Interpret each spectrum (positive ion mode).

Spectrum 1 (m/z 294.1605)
169.0884 = 65
170.0963 = 1000 = C12H12N+
182.0963 = 59 = C13H12N+
184.1120 = 651 = C13H14N+
212.1068 = 208 = C14H14NO+ (*CC1CCc2c(c3ccccc3n2C)C1=O)
294.1597 = 978 = C18H20N3O+ (precursor)
Result: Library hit: ondansetron; C18H19N3O; [M+H]+; Cc1nccn1CC1CCc2c(c3ccccc3n2C)C1=O. tR 258 s.

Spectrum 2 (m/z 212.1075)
89.0593 = 41
143.0729 = 41
167.0721 = 46
168.0806 = 97 = C12H10N+ (loss of C2H4O)
169.0882 = 142 = C12H11N+•
170.0963 = 1000 = C12H12N+ (loss of C2H2O)
171.0683 = 74
182.0959 = 83 = C13H12N+ (loss of CH2O)
184.1120 = 849 = C13H14N+ (loss of CO)
212.1073 = 311 = C14H14NO+ (precursor)
Result: Best ion formula, uncertain: C14H14NO+. (p = 0.89) Possibly an in-source product of scan 1. tR 260 s.

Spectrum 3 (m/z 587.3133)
169.0885 = 34
170.0964 = 528 = C12H12N+
184.1122 = 372 = C13H14N+
212.1066 = 159 = C14H14NO+
294.1599 = 1000 = C18H20N3O+
Result: Ion formula C36H39N6O2+; adduct and structure open. (p = 0.96). tR 260 s.

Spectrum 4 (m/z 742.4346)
70.0652 = 1000 = C4H8N+
72.0808 = 133 = C4H10N+
86.0964 = 130 = C5H12N+
183.1492 = 433 = C10H19N2O+
185.1646 = 51 = C10H21N2O+
187.1075 = 132 = C8H15N2O3+
211.1441 = 420 = C11H19N2O2+
213.1600 = 31
215.1030 = 42
310.2123 = 184 = C16H28N3O3+
312.1551 = 66 = C14H22N3O5+
423.2961 = 66
425.2384 = 133
496.3118 = 34
524.3079 = 215
528.3386 = 161
637.3918 = 67 = C31H53N6O8+
Result: Likely formula C34H59N7O11 ([M+H]+, ion C34H60N7O11+). Class: Carboxylic acids and derivatives. (p = 0.98). tR 266 s.

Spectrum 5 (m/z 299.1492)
51.0602 = 35
55.0181 = 83 = C3H3O+
55.0545 = 94 = C4H7+
57.0337 = 118 = C3H5O+
61.0284 = 80 = C2H5O2+
67.0540 = 38
69.0336 = 1000 = C4H5O+
71.0491 = 48 = C4H7O+
73.0284 = 37
81.0337 = 60 = C5H5O+
83.0491 = 390 = C5H7O+
85.0283 = 379 = C4H5O2+
91.0391 = 50 = C3H7O3+
91.0542 = 80 = C7H7+
99.0439 = 78 = C5H7O2+
103.0389 = 102 = C4H7O3+
105.0698 = 75 = C8H9+
107.0855 = 870 = C8H11+
111.0442 = 248 = C6H7O2+
119.0857 = 72 = C9H11+
129.0547 = 345 = C6H9O3+
135.0806 = 994 = C9H11O+
147.0657 = 219 = C6H11O4+
159.1893 = 43
165.0753 = 182 = C6H13O5+
Result: Likely formula C15H22O6 ([M+H]+, ion C15H23O6+). (p = 0.98). tR 270 s.
Candidates for C15H22O6 [M+H]+, with the chance of each: Cc1ccc(C2OCC(O)C(C(O)C(O)CO)O2)cc1C, p=14% | Cc1ccc(C2OC(CO)C(O)C(C(O)CO)O2)cc1C, p=11% | Cc1ccc(C2OCC(O)C(C(O)C(O)CO)O2)c(C)c1, p=5% | not listed, p=70%

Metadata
Organism or sample type: Homo sapiens
Acquired on: Q Exactive
Clinical group: cystic fibrosis
Treatment: after Trikafta
Data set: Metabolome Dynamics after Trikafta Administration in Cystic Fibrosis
